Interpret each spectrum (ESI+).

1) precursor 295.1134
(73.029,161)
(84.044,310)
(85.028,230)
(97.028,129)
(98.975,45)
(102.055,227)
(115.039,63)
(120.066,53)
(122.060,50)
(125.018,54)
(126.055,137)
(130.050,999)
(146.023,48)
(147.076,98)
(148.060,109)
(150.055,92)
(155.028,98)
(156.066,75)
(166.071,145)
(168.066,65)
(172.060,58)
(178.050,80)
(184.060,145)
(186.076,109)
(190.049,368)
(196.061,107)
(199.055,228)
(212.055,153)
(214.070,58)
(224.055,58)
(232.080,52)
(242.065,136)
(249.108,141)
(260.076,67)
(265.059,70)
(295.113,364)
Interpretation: The ion is C10H19N2O8+. RT 196 s.
Peak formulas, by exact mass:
m/z 295.113 precursor
m/z 260.076 C10H14NO7+ (H2O + NH3 lost)
m/z 249.108 C9H17N2O6+ (CH2O2 lost)
m/z 242.065 C10H12NO6+ (2 H2O + NH3 lost)
m/z 224.055 C10H10NO5+ (H9NO3 lost)
m/z 214.070 C9H12NO5+ (CH7NO3 lost)
m/z 212.055 C9H10NO5+ (CH9NO3 lost)
m/z 196.061 C9H10NO4+ (CH9NO4 lost)
m/z 186.076 C8H12NO4+
m/z 184.060 C8H10NO4+
m/z 178.050 C9H8NO3+
m/z 172.060 C7H10NO4+
m/z 168.066 C8H10NO3+
m/z 166.071 C5H12NO5+
m/z 156.066 C7H10NO3+
m/z 150.055 C8H8NO2+
m/z 148.060 C5H10NO4+
m/z 147.076 C5H11N2O3+
m/z 130.050 C5H8NO3+
m/z 126.055 C6H8NO2+
m/z 122.060 C7H8NO+
m/z 120.066 C4H10NO3+
m/z 115.039 C5H7O3+
m/z 102.055 C4H8NO2+
m/z 97.028 C5H5O2+
m/z 85.028 C4H5O2+
m/z 84.044 C4H6NO+
m/z 73.029 C3H5O2+

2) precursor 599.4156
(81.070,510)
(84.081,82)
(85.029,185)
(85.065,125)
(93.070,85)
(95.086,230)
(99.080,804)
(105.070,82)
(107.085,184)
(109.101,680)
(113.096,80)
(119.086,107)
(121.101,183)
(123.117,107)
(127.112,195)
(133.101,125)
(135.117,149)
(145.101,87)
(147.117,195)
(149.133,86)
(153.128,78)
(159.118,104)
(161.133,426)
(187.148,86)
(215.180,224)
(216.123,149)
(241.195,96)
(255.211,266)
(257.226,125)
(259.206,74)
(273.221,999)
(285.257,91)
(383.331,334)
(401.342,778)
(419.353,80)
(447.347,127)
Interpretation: Ion C33H59O9+, likely [M+H]+ of C33H58O9; structure open. Class: Steroids and steroid derivatives. RT 529 s.
Peak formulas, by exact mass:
m/z 447.347 C28H47O4+
m/z 419.353 C27H47O3+
m/z 401.342 C27H45O2+
m/z 285.257 C21H33+
m/z 273.221 C19H29O+
m/z 259.206 C18H27O+
m/z 257.226 C19H29+
m/z 255.211 C19H27+
m/z 241.195 C18H25+
m/z 215.180 C16H23+
m/z 187.148 C14H19+
m/z 161.133 C12H17+
m/z 159.118 C12H15+
m/z 153.128 C10H17O+
m/z 149.133 C11H17+
m/z 147.117 C11H15+
m/z 145.101 C11H13+
m/z 135.117 C10H15+
m/z 133.101 C10H13+
m/z 127.112 C8H15O+
m/z 123.117 C9H15+
m/z 121.101 C9H13+
m/z 119.086 C9H11+
m/z 113.096 C7H13O+
m/z 109.101 C8H13+
m/z 107.085 C8H11+
m/z 105.070 C8H9+
m/z 99.080 C6H11O+
m/z 95.086 C7H11+
m/z 93.070 C7H9+
m/z 85.065 C5H9O+
m/z 85.029 C4H5O2+
m/z 81.070 C6H9+
Possible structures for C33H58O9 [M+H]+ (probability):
CC(CCC(O)C(C)C1C(O)CC2C3CCC4CC(O)CCC4(C)C3CCC21C)COC1OC(CO)C(O)C(O)C1O (in silico), p=0.12
other, p=0.88

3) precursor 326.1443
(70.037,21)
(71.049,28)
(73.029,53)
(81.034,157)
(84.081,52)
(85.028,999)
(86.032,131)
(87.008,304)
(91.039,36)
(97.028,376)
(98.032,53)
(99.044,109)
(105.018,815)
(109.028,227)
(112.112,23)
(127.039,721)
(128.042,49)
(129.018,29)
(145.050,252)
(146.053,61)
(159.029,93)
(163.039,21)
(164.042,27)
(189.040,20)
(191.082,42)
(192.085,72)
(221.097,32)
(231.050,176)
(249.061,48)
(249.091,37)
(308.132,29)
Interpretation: Ion C12H24NO9+, likely [M+NH4]+ of C12H20O9; structure open. Class: Organooxygen compounds. RT 495 s.
Peak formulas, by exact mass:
m/z 249.061 C9H13O8+ (C3H11NO lost)
m/z 231.050 C9H11O7+ (C3H13NO2 lost)
m/z 159.029 C6H7O5+
m/z 145.050 C6H9O4+
m/z 127.039 C6H7O3+
m/z 109.028 C6H5O2+
m/z 105.018 C3H5O4+
m/z 99.044 C5H7O2+
m/z 97.028 C5H5O2+
m/z 87.008 C3H3O3+
m/z 85.028 C4H5O2+
m/z 81.034 C5H5O+
m/z 73.029 C3H5O2+
Possible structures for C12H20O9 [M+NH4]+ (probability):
CC(C)OC1OC(COC(=O)CC(=O)O)C(O)C(O)C1O (in silico), p=0.15
CCCOC1OC(COC(=O)CC(=O)O)C(O)C(O)C1O (in silico), p=0.07
other, p=0.78

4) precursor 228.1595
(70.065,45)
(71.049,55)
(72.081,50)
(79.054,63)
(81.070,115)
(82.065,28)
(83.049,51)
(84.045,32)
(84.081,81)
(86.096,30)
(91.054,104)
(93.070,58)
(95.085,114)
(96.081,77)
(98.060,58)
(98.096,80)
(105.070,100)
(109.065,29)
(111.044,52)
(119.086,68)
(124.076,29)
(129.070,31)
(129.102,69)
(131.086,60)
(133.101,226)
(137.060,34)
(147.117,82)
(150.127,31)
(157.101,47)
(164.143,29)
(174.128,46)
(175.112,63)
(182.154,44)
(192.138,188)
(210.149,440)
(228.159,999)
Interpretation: Ion C12H22NO3+, likely [M+H]+ of C12H21NO3; structure open. RT 444 s.
Peak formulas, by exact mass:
m/z 228.159 precursor
m/z 210.149 C12H20NO2+ (H2O lost)
m/z 192.138 C12H18NO+ (2 H2O lost)
m/z 182.154 C11H20NO+ (CH2O2 lost)
m/z 175.112 C12H15O+ (2 H2O + NH3 lost)
m/z 174.128 C12H16N+ (3 H2O lost)
m/z 164.143 C11H18N+ (CH2O2 + H2O lost)
m/z 157.101 C12H13+ (H9NO3 lost)
m/z 150.127 C10H16N+ (C2H6O3 lost)
m/z 147.117 C11H15+ (CH7NO3 lost)
m/z 133.101 C10H13+ (C2H9NO3 lost)
m/z 131.086 C10H11+ (C2H11NO3 lost)
m/z 129.070 C10H9+ (C2H13NO3 lost)
m/z 124.076 C7H10NO+
m/z 119.086 C9H11+
m/z 111.044 C6H7O2+
m/z 109.065 C7H9O+
m/z 105.070 C8H9+
m/z 98.096 C6H12N+
m/z 98.060 C5H8NO+
m/z 96.081 C6H10N+
m/z 95.085 C7H11+
m/z 93.070 C7H9+
m/z 91.054 C7H7+
m/z 86.096 C5H12N+
m/z 84.081 C5H10N+
m/z 84.045 C4H6NO+
m/z 83.049 C5H7O+
m/z 82.065 C5H8N+
m/z 81.070 C6H9+
m/z 79.054 C6H7+
m/z 72.081 C4H10N+
m/z 71.049 C4H7O+
m/z 70.065 C4H8N+

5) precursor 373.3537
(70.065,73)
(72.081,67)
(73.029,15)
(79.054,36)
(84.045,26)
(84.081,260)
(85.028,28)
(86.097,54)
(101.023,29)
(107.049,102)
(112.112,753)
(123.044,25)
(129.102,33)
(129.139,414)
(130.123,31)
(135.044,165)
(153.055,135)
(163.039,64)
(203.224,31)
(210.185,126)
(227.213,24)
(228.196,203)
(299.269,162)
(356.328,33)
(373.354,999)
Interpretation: Ion C20H45N4O2+, likely [M+H]+ of C20H44N4O2; structure open. RT 440 s.
Peak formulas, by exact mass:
m/z 373.354 precursor
m/z 356.328 C20H42N3O2+ (NH3 lost)
m/z 299.269 C17H35N2O2+ (C3H10N2 lost)
m/z 228.196 C13H26NO2+
m/z 203.224 C10H27N4+
m/z 135.044 C8H7O2+
m/z 130.123 C7H16NO+
m/z 129.139 C7H17N2+
m/z 129.102 C6H13N2O+
m/z 112.112 C7H14N+
m/z 107.049 C7H7O+
m/z 86.097 C5H12N+
m/z 84.081 C5H10N+
m/z 79.054 C6H7+
m/z 72.081 C4H10N+
m/z 70.065 C4H8N+
Possible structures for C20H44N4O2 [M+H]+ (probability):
CCCCCC(O)CCCC(=O)NCCCNCCCCNCCCN (in silico), p=0.09
CCCCCCC(O)CCC(=O)NCCCNCCCCNCCCN (in silico), p=0.06
other, p=0.85

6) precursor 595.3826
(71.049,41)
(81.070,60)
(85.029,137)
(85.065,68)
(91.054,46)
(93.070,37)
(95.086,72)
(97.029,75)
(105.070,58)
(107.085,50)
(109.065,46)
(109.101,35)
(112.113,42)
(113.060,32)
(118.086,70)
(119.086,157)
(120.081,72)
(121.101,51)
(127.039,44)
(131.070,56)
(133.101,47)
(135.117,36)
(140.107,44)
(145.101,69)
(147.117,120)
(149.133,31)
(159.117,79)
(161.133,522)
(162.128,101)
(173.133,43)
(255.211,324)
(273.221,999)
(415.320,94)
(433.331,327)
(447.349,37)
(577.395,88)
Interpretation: Ion C33H55O9+, likely [M+H]+ of C33H54O9; structure open. RT 540 s.
Peak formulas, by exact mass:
m/z 433.331 C27H45O4+
m/z 415.320 C27H43O3+
m/z 273.221 C19H29O+
m/z 255.211 C19H27+
m/z 173.133 C13H17+
m/z 161.133 C12H17+
m/z 159.117 C12H15+
m/z 147.117 C11H15+
m/z 145.101 C11H13+
m/z 133.101 C10H13+
m/z 131.070 C6H11O3+
m/z 127.039 C6H7O3+
m/z 121.101 C9H13+
m/z 119.086 C9H11+
m/z 109.065 C7H9O+
m/z 107.085 C8H11+
m/z 105.070 C8H9+
m/z 97.029 C5H5O2+
m/z 95.086 C7H11+
m/z 91.054 C7H7+
m/z 85.065 C5H9O+
m/z 85.029 C4H5O2+
m/z 81.070 C6H9+
m/z 71.049 C4H7O+

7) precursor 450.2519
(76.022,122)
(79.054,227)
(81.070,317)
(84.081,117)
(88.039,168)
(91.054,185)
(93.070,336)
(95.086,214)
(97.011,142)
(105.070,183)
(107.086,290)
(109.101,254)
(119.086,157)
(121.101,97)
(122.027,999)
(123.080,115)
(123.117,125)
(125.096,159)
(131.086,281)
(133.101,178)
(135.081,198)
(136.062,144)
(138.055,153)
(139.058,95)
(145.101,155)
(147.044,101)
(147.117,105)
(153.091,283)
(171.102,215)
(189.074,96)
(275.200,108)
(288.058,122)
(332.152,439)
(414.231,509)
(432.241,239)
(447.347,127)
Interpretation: Ion C21H40NO7S+, likely [M+H]+ of C21H39NO7S; structure open. RT 524 s.
Peak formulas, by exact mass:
m/z 432.241 C21H38NO6S+ (H2O lost)
m/z 414.231 C21H36NO5S+ (2 H2O lost)
m/z 332.152 C15H26NO5S+
m/z 275.200 C18H27O2+
m/z 189.074 C12H13S+
m/z 171.102 C9H15O3+
m/z 153.091 C9H13O2+
m/z 147.117 C11H15+
m/z 147.044 C9H7O2+
m/z 145.101 C11H13+
m/z 139.058 C8H11S+
m/z 138.055 C7H8NO2+
m/z 135.081 C9H11O+
m/z 133.101 C10H13+
m/z 131.086 C10H11+
m/z 125.096 C8H13O+
m/z 123.117 C9H15+
m/z 123.080 C8H11O+
m/z 122.027 C3H8NO2S+
m/z 121.101 C9H13+
m/z 119.086 C9H11+
m/z 109.101 C8H13+
m/z 107.086 C8H11+
m/z 105.070 C8H9+
m/z 97.011 C5H5S+
m/z 95.086 C7H11+
m/z 93.070 C7H9+
m/z 91.054 C7H7+
m/z 88.039 C3H6NO2+
m/z 84.081 C5H10N+
m/z 81.070 C6H9+
m/z 79.054 C6H7+
m/z 76.022 C2H6NS+

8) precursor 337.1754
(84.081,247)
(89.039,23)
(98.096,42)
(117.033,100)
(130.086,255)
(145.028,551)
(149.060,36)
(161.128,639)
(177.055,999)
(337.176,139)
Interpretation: Ion C17H25N2O5+, likely [M+H]+ of C17H24N2O5; structure open. RT 477 s.
Peak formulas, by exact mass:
m/z 337.176 precursor
m/z 177.055 C10H9O3+
m/z 161.128 C7H17N2O2+
m/z 145.028 C9H5O2+
m/z 130.086 C6H12NO2+
m/z 117.033 C8H5O+
m/z 98.096 C6H12N+
m/z 84.081 C5H10N+
Possible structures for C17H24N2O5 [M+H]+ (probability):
CNC(CCCCNC(=O)C=Cc1ccc(O)c(OC)c1)C(=O)O (in silico), p=0.09
CNCCCCC(NC(=O)C=Cc1ccc(O)c(OC)c1)C(=O)O (in silico), p=0.06
other, p=0.85

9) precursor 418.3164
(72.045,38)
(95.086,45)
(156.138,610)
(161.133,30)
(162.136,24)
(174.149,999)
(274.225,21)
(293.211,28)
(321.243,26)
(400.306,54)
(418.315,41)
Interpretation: Level 4: C22H43NO6 | [M+H]+. RT 543 s.
Peak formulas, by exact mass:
m/z 418.315 precursor
m/z 400.306 C22H42NO5+ (H2O lost)
m/z 174.149 C9H20NO2+
m/z 156.138 C9H18NO+
m/z 95.086 C7H11+

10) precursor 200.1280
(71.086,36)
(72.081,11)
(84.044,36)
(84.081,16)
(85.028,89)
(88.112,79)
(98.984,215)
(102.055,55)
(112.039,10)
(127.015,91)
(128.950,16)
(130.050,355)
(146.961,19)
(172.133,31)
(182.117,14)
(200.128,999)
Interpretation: The ion is C10H18NO3+. This ion alone may not settle the call. RT 477 s.
Peak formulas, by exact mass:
m/z 200.128 precursor
m/z 182.117 C10H16NO2+ (H2O lost)
m/z 172.133 C9H18NO2+ (CO lost)
m/z 130.050 C5H8NO3+ (C5H10 lost)
m/z 102.055 C4H8NO2+ (C6H10O lost)
m/z 88.112 C5H14N+
m/z 85.028 C4H5O2+
m/z 84.081 C5H10N+
m/z 84.044 C4H6NO+
m/z 71.086 C5H11+

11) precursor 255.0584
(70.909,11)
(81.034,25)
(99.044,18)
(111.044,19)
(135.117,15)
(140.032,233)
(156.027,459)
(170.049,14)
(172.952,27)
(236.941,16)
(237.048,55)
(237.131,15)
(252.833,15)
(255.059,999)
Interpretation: Ion C8H12N2NaO6+, likely [M+Na]+ of C8H12N2O6; structure open. Class: Carboxylic acids and derivatives. RT 231 s.
Peak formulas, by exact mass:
m/z 255.059 precursor
m/z 237.048 C8H10N2NaO5+ (H2O lost)
m/z 156.027 C4H7NNaO4+ (C4H5NO2 lost)
m/z 140.032 C4H7NNaO3+
m/z 111.044 C6H7O2+
m/z 81.034 C5H5O+
Possible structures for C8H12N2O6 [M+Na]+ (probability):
2-[(2-acetamidoacetyl)amino]butanedioic acid, CC(=O)NCC(=O)NC(CC(=O)O)C(=O)O, p=0.43
2-(2-formamidopropanoylamino)butanedioic acid, CC(NC=O)C(=O)NC(CC(=O)O)C(=O)O, p=0.05
other, p=0.52

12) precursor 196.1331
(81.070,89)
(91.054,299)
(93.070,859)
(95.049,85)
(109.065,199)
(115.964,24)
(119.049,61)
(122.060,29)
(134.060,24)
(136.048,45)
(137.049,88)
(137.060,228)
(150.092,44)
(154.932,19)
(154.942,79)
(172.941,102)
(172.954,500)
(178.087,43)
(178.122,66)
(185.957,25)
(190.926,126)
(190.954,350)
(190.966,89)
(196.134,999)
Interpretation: The ion is C11H18NO2+. RT 434 s.
Peak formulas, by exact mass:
m/z 196.134 precursor
m/z 178.122 C11H16NO+ (H2O lost)
m/z 150.092 C9H12NO+ (C2H6O lost)
m/z 137.060 C8H9O2+ (C3H9N lost)
m/z 119.049 C8H7O+ (C3H11NO lost)
m/z 109.065 C7H9O+ (C4H9NO lost)
m/z 95.049 C6H7O+
m/z 93.070 C7H9+
m/z 91.054 C7H7+
m/z 81.070 C6H9+

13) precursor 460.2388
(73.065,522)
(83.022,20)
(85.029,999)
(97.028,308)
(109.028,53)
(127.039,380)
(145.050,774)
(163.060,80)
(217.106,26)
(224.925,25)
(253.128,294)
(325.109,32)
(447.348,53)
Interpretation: Ion C18H38NO12+, likely [M+NH4]+ of C18H34O12; structure open. RT 302 s.
Peak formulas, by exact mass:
m/z 253.128 C10H21O7+
m/z 163.060 C6H11O5+
m/z 145.050 C6H9O4+
m/z 127.039 C6H7O3+
m/z 109.028 C6H5O2+
m/z 97.028 C5H5O2+
m/z 85.029 C4H5O2+
m/z 73.065 C4H9O+

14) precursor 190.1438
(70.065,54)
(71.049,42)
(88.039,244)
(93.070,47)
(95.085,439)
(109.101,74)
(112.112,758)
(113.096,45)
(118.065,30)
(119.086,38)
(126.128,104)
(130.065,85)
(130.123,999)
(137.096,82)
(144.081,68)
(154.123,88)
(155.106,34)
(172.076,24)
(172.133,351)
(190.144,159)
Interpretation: Ion C9H20NO3+, likely [M+H]+ of C9H19NO3; structure open. RT 465 s.
Peak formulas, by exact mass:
m/z 190.144 precursor
m/z 172.133 C9H18NO2+ (H2O lost)
m/z 154.123 C9H16NO+ (2 H2O lost)
m/z 137.096 C9H13O+ (2 H2O + NH3 lost)
m/z 130.123 C7H16NO+ (C2H4O2 lost)
m/z 126.128 C8H16N+ (CH2O2 + H2O lost)
m/z 113.096 C7H13O+ (C2H7NO2 lost)
m/z 112.112 C7H14N+ (C2H6O3 lost)
m/z 109.101 C8H13+ (CH7NO3 lost)
m/z 95.085 C7H11+ (C2H9NO3 lost)
m/z 93.070 C7H9+ (C2H11NO3 lost)
m/z 88.039 C3H6NO2+
m/z 71.049 C4H7O+
m/z 70.065 C4H8N+
Possible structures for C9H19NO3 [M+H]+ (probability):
CCCCCC(O)C(N)CC(=O)O (in silico), p=0.19
CCCCC(O)CC(N)CC(=O)O (in silico), p=0.03
other, p=0.78

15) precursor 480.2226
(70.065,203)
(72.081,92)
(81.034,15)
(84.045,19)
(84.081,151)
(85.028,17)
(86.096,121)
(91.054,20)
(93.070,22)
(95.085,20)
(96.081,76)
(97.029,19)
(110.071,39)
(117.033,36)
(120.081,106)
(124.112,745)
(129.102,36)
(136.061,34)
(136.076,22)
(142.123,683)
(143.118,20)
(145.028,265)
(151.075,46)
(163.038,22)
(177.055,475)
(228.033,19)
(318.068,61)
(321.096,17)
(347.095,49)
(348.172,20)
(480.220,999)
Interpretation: Ion C24H34NO9+, likely [M+H]+ of C24H33NO9; structure open. RT 475 s.
Peak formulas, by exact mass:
m/z 480.220 precursor
m/z 177.055 C10H9O3+
m/z 151.075 C9H11O2+
m/z 145.028 C9H5O2+
m/z 142.123 C8H16NO+
m/z 136.061 C4H10NO4+
m/z 124.112 C8H14N+
m/z 120.081 C8H10N+
m/z 117.033 C8H5O+
m/z 96.081 C6H10N+
m/z 86.096 C5H12N+
m/z 84.081 C5H10N+
m/z 72.081 C4H10N+
m/z 70.065 C4H8N+

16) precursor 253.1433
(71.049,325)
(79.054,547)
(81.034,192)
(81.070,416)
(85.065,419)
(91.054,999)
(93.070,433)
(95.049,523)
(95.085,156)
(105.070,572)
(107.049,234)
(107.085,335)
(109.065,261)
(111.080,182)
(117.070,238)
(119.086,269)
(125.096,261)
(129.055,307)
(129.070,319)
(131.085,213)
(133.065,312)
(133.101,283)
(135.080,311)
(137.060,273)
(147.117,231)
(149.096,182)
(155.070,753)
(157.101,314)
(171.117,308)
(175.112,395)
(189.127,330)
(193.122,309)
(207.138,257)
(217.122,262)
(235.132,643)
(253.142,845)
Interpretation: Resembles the [M+H-H2O]+ spectrum of Dihydroartemisinin (CC1CCC2C(C)C(O)OC3OC4(C)CCC1C32OO4, m/z 267.1591); the precursor differs by -CH2. That gives C14H21O4+. The link is tentative. RT 475 s.
Peak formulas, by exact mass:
m/z 253.142 precursor
m/z 235.132 C14H19O3+ (H2O lost)
m/z 217.122 C14H17O2+ (2 H2O lost)
m/z 207.138 C13H19O2+ (CH2O2 lost)
m/z 193.122 C12H17O2+ (C2H4O2 lost)
m/z 189.127 C13H17O+ (CH2O2 + H2O lost)
m/z 175.112 C12H15O+ (C2H6O3 lost)
m/z 171.117 C13H15+ (CH6O4 lost)
m/z 157.101 C12H13+ (C2H8O4 lost)
m/z 149.096 C10H13O+
m/z 147.117 C11H15+
m/z 137.060 C8H9O2+
m/z 135.080 C9H11O+
m/z 133.101 C10H13+
m/z 133.065 C9H9O+
m/z 131.085 C10H11+
m/z 129.070 C10H9+
m/z 125.096 C8H13O+
m/z 119.086 C9H11+
m/z 117.070 C9H9+
m/z 111.080 C7H11O+
m/z 109.065 C7H9O+
m/z 107.085 C8H11+
m/z 107.049 C7H7O+
m/z 105.070 C8H9+
m/z 95.085 C7H11+
m/z 95.049 C6H7O+
m/z 93.070 C7H9+
m/z 91.054 C7H7+
m/z 85.065 C5H9O+
m/z 81.070 C6H9+
m/z 81.034 C5H5O+
m/z 79.054 C6H7+
m/z 71.049 C4H7O+

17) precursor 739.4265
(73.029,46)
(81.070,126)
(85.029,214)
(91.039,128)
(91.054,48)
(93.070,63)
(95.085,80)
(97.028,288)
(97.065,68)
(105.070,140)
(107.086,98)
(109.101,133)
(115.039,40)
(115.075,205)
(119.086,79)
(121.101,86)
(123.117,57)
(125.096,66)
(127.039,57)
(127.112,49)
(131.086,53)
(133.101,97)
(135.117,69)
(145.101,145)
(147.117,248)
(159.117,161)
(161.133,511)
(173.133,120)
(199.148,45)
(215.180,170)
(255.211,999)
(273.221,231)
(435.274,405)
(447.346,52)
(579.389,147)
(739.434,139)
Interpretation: The ion is C39H63O13+. Class: Steroids and steroid derivatives. RT 538 s.
Peak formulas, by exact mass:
m/z 739.434 precursor
m/z 579.389 C33H55O8+
m/z 447.346 C28H47O4+
m/z 435.274 C25H39O6+
m/z 273.221 C19H29O+
m/z 255.211 C19H27+
m/z 215.180 C16H23+
m/z 199.148 C15H19+
m/z 173.133 C13H17+
m/z 161.133 C12H17+
m/z 159.117 C12H15+
m/z 147.117 C11H15+
m/z 145.101 C11H13+
m/z 135.117 C10H15+
m/z 133.101 C10H13+
m/z 131.086 C10H11+
m/z 127.112 C8H15O+
m/z 127.039 C6H7O3+
m/z 125.096 C8H13O+
m/z 123.117 C9H15+
m/z 121.101 C9H13+
m/z 119.086 C9H11+
m/z 115.075 C6H11O2+
m/z 109.101 C8H13+
m/z 107.086 C8H11+
m/z 105.070 C8H9+
m/z 97.065 C6H9O+
m/z 97.028 C5H5O2+
m/z 95.085 C7H11+
m/z 93.070 C7H9+
m/z 91.054 C7H7+
m/z 91.039 C3H7O3+
m/z 85.029 C4H5O2+
m/z 81.070 C6H9+
m/z 73.029 C3H5O2+

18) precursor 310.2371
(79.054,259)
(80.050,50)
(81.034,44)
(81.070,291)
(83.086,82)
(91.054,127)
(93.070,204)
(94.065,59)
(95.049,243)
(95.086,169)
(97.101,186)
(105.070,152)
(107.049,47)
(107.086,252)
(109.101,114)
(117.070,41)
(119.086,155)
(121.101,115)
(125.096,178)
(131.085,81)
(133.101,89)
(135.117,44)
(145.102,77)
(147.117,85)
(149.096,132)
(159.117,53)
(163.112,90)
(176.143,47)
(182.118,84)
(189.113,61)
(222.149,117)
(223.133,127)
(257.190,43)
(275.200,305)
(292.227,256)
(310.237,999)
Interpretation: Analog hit: FA 18:4;O | [M+H]+ | delta +17.0265 | +H3N. Ion formula C18H32NO3+. Treat the relationship as a lead only. RT 533 s.
Peak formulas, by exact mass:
m/z 310.237 precursor
m/z 292.227 C18H30NO2+ (H2O lost)
m/z 275.200 C18H27O2+ (H2O + NH3 lost)
m/z 257.190 C18H25O+ (2 H2O + NH3 lost)
m/z 176.143 C12H18N+
m/z 163.112 C11H15O+
m/z 159.117 C12H15+
m/z 149.096 C10H13O+
m/z 147.117 C11H15+
m/z 145.102 C11H13+
m/z 135.117 C10H15+
m/z 133.101 C10H13+
m/z 131.085 C10H11+
m/z 125.096 C8H13O+
m/z 121.101 C9H13+
m/z 119.086 C9H11+
m/z 117.070 C9H9+
m/z 109.101 C8H13+
m/z 107.086 C8H11+
m/z 107.049 C7H7O+
m/z 105.070 C8H9+
m/z 97.101 C7H13+
m/z 95.086 C7H11+
m/z 95.049 C6H7O+
m/z 93.070 C7H9+
m/z 91.054 C7H7+
m/z 83.086 C6H11+
m/z 81.070 C6H9+
m/z 79.054 C6H7+

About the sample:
Organism: Solanum lycopersicum
Acquired on: Q Exactive
Material: Seedling
Extract: methanol-water (1:1)
Time: 24h
Method: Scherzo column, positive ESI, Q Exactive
Study: Tomato Endophyte Positive Mode
Keywords: Tomato, Endophyte
